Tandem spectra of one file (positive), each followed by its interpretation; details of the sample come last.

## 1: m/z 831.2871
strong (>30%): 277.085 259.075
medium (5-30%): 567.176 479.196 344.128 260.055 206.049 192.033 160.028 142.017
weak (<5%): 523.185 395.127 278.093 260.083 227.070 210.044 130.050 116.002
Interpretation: Unassigned. Eluted at 91 s.

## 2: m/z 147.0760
strong (>30%): 130.050 [C5H8NO3+] 84.044 [C4H6NO+]
medium (5-30%): 101.071 [C4H9N2O+] 86.060 [C4H8NO+]
weak (<5%): 147.077 [precursor] 102.055 [C4H8NO2+]
Interpretation: Best structure, with high confidence: Glutamine, NC(=O)CCC(N)C(=O)O (C5H10N2O3, [M+H]+). Confidence 0.91. Eluted at 93 s.
Ranked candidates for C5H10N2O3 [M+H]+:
Glutamine, NC(=O)CCC(N)C(=O)O (0.91)
not listed (0.09)

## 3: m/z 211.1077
strong (>30%): 211.108 [precursor]
medium (5-30%): 114.055 [C5H8NO2+] 91.054 [C7H7+] 86.060 [C4H8NO+] 70.065 [C4H8N+] 61.040
weak (<5%): 203.034 165.102 164.082 125.071 [C6H9N2O+] 121.028 [C7H5O2+] 98.060 [C5H8NO+]
Interpretation: Composition C10H15N2O3+; not identified further. Class: Carboxylic acids and derivatives. Confidence 1.00. Eluted at 96 s.
Ranked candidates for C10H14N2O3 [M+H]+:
Cyclic-Pro-hyp, O=C1C2CC(O)CN2C(=O)C2CCCN12 (0.28)
Pelopurin A, O=C1C2CCCN2C(=O)C2(O)CCCN12 (0.04)
O=C1C2C(O)CCN2C(=O)C2CCCN12 (in silico) (0.04)
not listed (0.64)

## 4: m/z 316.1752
strong (>30%): 316.175 [precursor] 137.060 [C8H9O2+] 85.028 [C4H5O2+]
medium (5-30%): 257.102 [C12H17O6+] 239.091 [C12H15O5+] 173.081 [C8H13O4+] 155.070 [C8H11O3+] 149.060 [C9H9O2+] 144.102 [C7H14NO2+] 127.075 [C7H11O2+] 109.065 [C7H9O+] 81.070 [C6H9+] 60.081 [C3H10N+]
weak (<5%): 211.097
Interpretation: CAR 8:2;O2, C15H25NO6, [M+H]+; acylcarnitine by its class-specific fragments. Eluted at 97 s.

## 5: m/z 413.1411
strong (>30%): 281.099 [C10H13N6O4+] 162.041 [C6H4N5O+] 136.062 [C5H6N5+ protonated adenine]
medium (5-30%): 120.065 [C4H10NO3+]
weak (<5%): 282.101
Interpretation: N6-Threonylcarbamoyladenosine, C15H20N6O8, [M+H]+, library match (level 2). SMILES CC(O)C(NC(=O)Nc1ncnc2c1ncn2C1OC(CO)C(O)C1O)C(=O)O. Eluted at 100 s.

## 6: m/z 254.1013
strong (>30%): 137.060 [C8H9O2+]
medium (5-30%): 179.070 [C10H11O3+] 76.039 [C2H6NO2+]
weak (<5%): 138.063
Interpretation: C12H16NO5+; most likely C12H15NO5 as [M+H]+. No structure assigned. Confidence 0.98. Eluted at 102 s.
Ranked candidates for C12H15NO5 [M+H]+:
2-[3-(4-hydroxy-3-methoxyphenyl)propanoylamino]acetic acid, COc1cc(CCC(=O)NCC(=O)O)ccc1O (in silico) (0.15)
not listed (0.85)

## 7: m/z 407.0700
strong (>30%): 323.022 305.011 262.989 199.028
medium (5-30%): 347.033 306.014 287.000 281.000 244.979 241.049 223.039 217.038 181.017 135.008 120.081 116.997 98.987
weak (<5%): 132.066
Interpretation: No annotation. Eluted at 104 s.

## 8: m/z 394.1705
strong (>30%): 165.091 [C10H13O2+] 141.018 [C6H5O4+] 137.096 [C9H13O+] 109.101 [C8H13+] 59.050 [C3H7O+]
medium (5-30%): 219.063 199.021 183.101 [C10H15O3+] 159.029 [C6H7O5+] 131.034 [C5H7O4+] 130.050 119.085 [C9H11+] 107.049 [C7H7O+] 93.070 [C7H9+] 85.028 [C4H5O2+] 79.054 [C6H7+]
weak (<5%): 166.095 147.080
Interpretation: C16H28NO10+; most likely C16H24O10 as [M+NH4]+. No structure assigned. Confidence 0.99. Eluted at 105 s.

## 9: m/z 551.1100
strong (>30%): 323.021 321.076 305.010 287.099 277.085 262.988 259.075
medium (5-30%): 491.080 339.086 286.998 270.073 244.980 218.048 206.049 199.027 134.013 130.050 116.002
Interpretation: No confident match or formula. Eluted at 106 s.

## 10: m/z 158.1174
strong (>30%): 158.117 [precursor] 97.065 [C6H9O+]
medium (5-30%): 143.073 140.107 [C8H14NO+] 135.008 125.003 116.997 116.071 [C5H10NO2+] 114.066 112.076 [C6H10NO+] 98.986 98.060 [C5H8NO+] 97.101 [C7H13+] 83.049 [C5H7O+] 70.065 [C4H8N+] 69.070 [C5H9+] 56.965 55.055 [C4H7+]
Interpretation: Composition C8H16NO2+; not identified further. Confidence 0.93. Eluted at 109 s.

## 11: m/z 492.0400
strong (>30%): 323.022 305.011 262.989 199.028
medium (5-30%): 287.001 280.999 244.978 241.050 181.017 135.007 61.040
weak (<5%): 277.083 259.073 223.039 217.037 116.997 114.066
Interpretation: Unknown. Eluted at 109 s.

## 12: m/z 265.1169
strong (>30%): 130.050 [C5H8NO3+]
medium (5-30%): 265.116 [precursor] 248.090 147.076 [C5H11N2O3+] 136.076 [C8H10NO+] 129.066 [C5H9N2O2+] 91.054 [C7H7+ benzyl/tropylium] 84.044 [C4H6NO+]
weak (<5%): 101.071 [C4H9N2O+] 83.060 [C4H7N2+]
Interpretation: Phenylacetylglutamine, C13H16N2O4, [M+H]+, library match (level 2). SMILES NC(=O)CCC(NC(=O)Cc1ccccc1)C(=O)O. Eluted at 110 s.

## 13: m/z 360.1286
strong (>30%): 149.060 [C9H9O2+]
medium (5-30%): 185.081 [C9H13O4+] 170.058 167.070 [C9H11O3+] 153.055 [C8H9O3+] 141.018 [C6H5O4+] 121.065 [C8H9O+] 85.029 [C4H5O2+]
weak (<5%): 150.063
Interpretation: C15H22NO9+; most likely C15H18O9 as [M+NH4]+. No structure assigned. Confidence 0.93. Eluted at 110 s.
Ranked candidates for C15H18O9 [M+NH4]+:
O=C(CCc1cccc(O)c1)OC1OC(C(=O)O)C(O)C(O)C1O (0.10)
not listed (0.90)

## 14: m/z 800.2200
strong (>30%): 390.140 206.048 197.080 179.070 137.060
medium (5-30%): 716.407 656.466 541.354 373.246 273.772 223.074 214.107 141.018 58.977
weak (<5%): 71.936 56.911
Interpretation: No annotation. Eluted at 111 s.

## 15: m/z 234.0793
strong (>30%): 164.037 [C5H10NO3S+] 148.079 [C6H14NOS+] 147.011 [C5H7O3S+] 146.027 [C5H8NO2S+] 114.091 [C6H12NO+] 78.037 [C2H8NS+] 71.049 [C4H7O+] 61.011 [C2H5S+]
medium (5-30%): 216.068 [C9H14NO3S+] 175.079 [C8H15O2S+] 160.103 153.091 [C9H13O2+] 135.117 131.052 [C6H11OS+] 95.086 [C7H11+] 87.008 [C3H3O3+] 69.070 [C5H9+] 61.040
Interpretation: C9H16NO4S+; most likely C9H15NO4S as [M+H]+. No structure assigned. Confidence 0.94. Eluted at 111 s.
Ranked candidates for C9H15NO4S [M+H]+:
CC(C)C(=O)NCCSC(=O)CC(=O)O (0.26)
CCCC(=O)NCCSC(=O)CC(=O)O (in silico) (0.03)
not listed (0.71)

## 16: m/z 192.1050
strong (>30%): 175.079 [C8H15O2S+] 115.075 [C6H11O2+] 69.070 [C5H9+]
medium (5-30%): 97.065 [C6H9O+] 87.026 [C4H7S+] 73.065 [C4H9O+] 61.011 [C2H5S+]
weak (<5%): 176.082
Interpretation: Composition C8H18NO2S+; not identified further. Confidence 1.00. Eluted at 113 s.

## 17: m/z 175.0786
strong (>30%): 69.070 [C5H9+]
medium (5-30%): 115.075 [C6H11O2+] 97.065 [C6H9O+] 73.065 [C4H9O+] 61.011 [C2H5S+]
weak (<5%): 87.026 [C4H7S+]
Interpretation: Composition C8H15O2S+; not identified further. Confidence 0.94. Eluted at 113 s.

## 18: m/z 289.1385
strong (>30%): 132.102 [C6H14NO2+] 130.050 [C5H8NO3+] 86.096 [C5H12N+]
medium (5-30%): 247.129 [C10H19N2O5+] 243.133 [C11H19N2O4+] 225.124 [C11H17N2O3+] 201.123 [C9H17N2O3+] 158.045 [C6H8NO4+] 155.118 [C8H15N2O+] 147.076 [C5H11N2O3+] 129.066 [C5H9N2O2+] 88.039 [C3H6NO2+] 85.028 [C4H5O2+] 70.029 [C3H4NO+]
weak (<5%): 226.107 114.091 112.076 [C6H10NO+] 84.044
Interpretation: C12H21N2O6+; most likely C12H20N2O6 as [M+H]+. No structure assigned. Confidence 0.99. Eluted at 113 s.

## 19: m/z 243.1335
strong (>30%): 130.050 [C5H8NO3+] 84.044 [C4H6NO+]
medium (5-30%): 197.128 [C10H17N2O2+] 147.076 [C5H11N2O3+] 132.102 [C6H14NO2+] 129.066 [C5H9N2O2+] 114.091 [C6H12NO+] 101.071 [C4H9N2O+] 86.096 [C5H12N+] 83.060 [C4H7N2+] 69.070 [C5H9+]
weak (<5%): 243.134 [precursor] 97.065 [C6H9O+]
Interpretation: Composition C11H19N2O4+; not identified further. Confidence 1.00. Eluted at 114 s.

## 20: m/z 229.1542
strong (>30%): 229.155 [precursor] 212.037 158.988 70.065 [C4H8N+]
medium (5-30%): 211.144 [C11H19N2O2+] 201.010 194.027 186.983 183.149 [C10H19N2O+] 181.097 [C9H13N2O2+] 166.032 132.066 [C5H10NO3+] 131.047 127.086 [C6H11N2O+] 109.101 [C8H13+] 99.091 [C5H11N2+] 99.080 [C6H11O+] 95.085 [C7H11+]
Interpretation: C11H21N2O3+; most likely C11H20N2O3 as [M+H]+. No structure assigned. Confidence 0.90. Eluted at 115 s.

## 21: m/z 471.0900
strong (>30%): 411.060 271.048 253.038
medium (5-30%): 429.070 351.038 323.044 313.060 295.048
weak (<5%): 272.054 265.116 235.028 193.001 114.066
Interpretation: Unassigned. Eluted at 115 s.

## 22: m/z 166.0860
strong (>30%): 166.086 [precursor] 148.076 [C9H10NO+] 120.081 [C8H10N+] 84.960
medium (5-30%): 149.097 142.061 138.055 [C7H8NO2+] 124.051 121.101 121.065 [C8H9O+] 120.981 119.086 107.085 [C8H11+] 105.070 [C8H9+] 102.970 93.070 [C7H9+] 91.054 [C7H7+] 79.054 [C6H7+]
Interpretation: Composition C9H12NO2+; not identified further. May be an in-source fragment. Confidence 1.00. Eluted at 117 s.

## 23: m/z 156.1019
strong (>30%): 139.075 [C8H11O2+] 95.085 [C7H11+]
medium (5-30%): 156.102 [precursor] 130.065 114.066 111.080 [C7H11O+] 110.072 109.065 [C7H9O+] 93.070 [C7H9+] 85.065 [C5H9O+] 81.070 [C6H9+] 67.055 [C5H7+]
weak (<5%): 140.079 114.055 [C5H8NO2+] 113.964 111.044 72.937
Interpretation: Composition C8H14NO2+; not identified further. Confidence 0.99. Eluted at 118 s.

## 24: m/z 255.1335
strong (>30%): 255.134 [precursor] 238.107 [C12H16NO4+] 166.086 [C9H12NO2+]
medium (5-30%): 212.091 [C10H14NO4+] 210.112 [C11H16NO3+] 209.129 [C11H17N2O2+] 208.097 [C11H14NO3+] 195.065 [C10H11O4+] 194.081 [C10H12NO3+] 192.102 [C11H14NO2+] 177.029 167.090 166.032 149.060 [C9H9O2+] 130.050 [C5H8NO3+] 109.065 [C7H9O+] 84.081 [C5H10N+] 81.070 [C6H9+]
Interpretation: Composition C12H19N2O4+; not identified further. Confidence 0.98. Eluted at 118 s.

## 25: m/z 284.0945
strong (>30%): 220.097 [C12H14NO3+] 174.091 [C11H12NO+]
medium (5-30%): 221.100 180.102 [C10H14NO2+] 166.053 [C5H12NO3S+] 150.091 [C9H12NO+] 114.066 103.075 [C5H11O2+] 91.054 [C7H7+] 85.028 [C4H5O2+] 84.081 [C5H10N+] 75.026 74.024 [C2H4NO2+] 61.040 59.050 [C3H7O+] 56.050 [C3H6N+]
weak (<5%): 224.092 [C11H14NO4+] 102.055 [C4H8NO2+]
Interpretation: C13H18NO4S+; most likely C13H17NO4S as [M+H]+. No structure assigned. Confidence 0.97. Eluted at 121 s.
Ranked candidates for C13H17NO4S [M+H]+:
4-methylsulfinyl-2-[(2-phenylacetyl)amino]butanoic acid, CS(=O)CCC(NC(=O)Cc1ccccc1)C(=O)O (in silico) (0.22)
not listed (0.78)

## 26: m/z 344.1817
strong (>30%): 169.086 [C9H13O3+] 116.071 [C5H10NO2+]
medium (5-30%): 239.010 201.123 [C9H17N2O3+] 198.021 196.005 165.091 [C10H13O2+] 100.076 [C5H10NO+] 95.085 [C7H11+] 86.096 [C5H12N+] 85.028 [C4H5O2+] 72.081 [C4H10N+] 70.065 [C4H8N+] 55.055 [C4H7+]
weak (<5%): 241.027 141.091 [C8H13O2+] 93.070 [C7H9+] 60.081 [C3H10N+]
Interpretation: C15H26N3O6+; most likely C15H25N3O6 as [M+H]+. No structure assigned. Confidence 0.99. Eluted at 122 s.

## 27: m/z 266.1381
strong (>30%): 85.028 [C4H5O2+ acylcarnitine marker]
medium (5-30%): 266.138 [precursor] 207.065 [C11H11O4+] 105.033 [C7H5O+ benzoyl] 60.081 [C3H10N+ protonated trimethylamine]
weak (<5%): 130.050
Interpretation: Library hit: Benzoyl-carnitine; C14H20NO4; [M]+; OC(=O)CC(C[N+](C)(C)C)OC(=O)c1ccccc1. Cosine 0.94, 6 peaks. Eluted at 123 s.

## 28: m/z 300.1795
strong (>30%): 300.180 [precursor] 97.065 [C6H9O+] 85.028 [C4H5O2+] 69.070 [C5H9+]
medium (5-30%): 232.118 [C10H18NO5+] 223.097 [C12H15O4+] 195.113 144.102 [C7H14NO2+] 139.075 [C8H11O2+] 93.070 [C7H9+] 86.096 [C5H12N+] 79.054 [C6H7+] 60.081 [C3H10N+]
weak (<5%): 241.107 [C12H17O5+] 173.044 [C7H9O5+] 121.065 [C8H9O+] 111.080 84.081 [C5H10N+]
Interpretation: acylcarnitine; CAR 8:2;O; C15H25NO5; [M+H]+. Eluted at 123 s.

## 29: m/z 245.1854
strong (>30%): 147.076 [C5H11N2O3+] 130.050 [C5H8NO3+] 129.066 [C5H9N2O2+] 86.096 [C5H12N+]
medium (5-30%): 245.186 [precursor] 199.087 182.154 [C11H20NO+] 163.002 158.061 157.076 144.992 116.107 [C6H14NO+] 101.071 [C4H9N2O+] 84.081 [C5H10N+] 84.044 [C4H6NO+] 83.060 [C4H7N2+] 81.070 [C6H9+] 61.040
Interpretation: C12H25N2O3+; most likely C12H24N2O3 as [M+H]+. No structure assigned. Confidence 0.94. Eluted at 124 s.

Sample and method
Source: Homo sapiens
Mass spectrometer: Q Exactive
Preparation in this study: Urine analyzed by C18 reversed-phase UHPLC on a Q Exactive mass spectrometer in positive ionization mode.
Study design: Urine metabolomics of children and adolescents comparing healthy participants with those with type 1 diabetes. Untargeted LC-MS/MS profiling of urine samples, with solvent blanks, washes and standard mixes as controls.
This injection: method: C18 RP-UHPLC positive mode, Q Exactive; material: urine; clinical group: healthy
Data set: SEED Grants - - Urine
Repository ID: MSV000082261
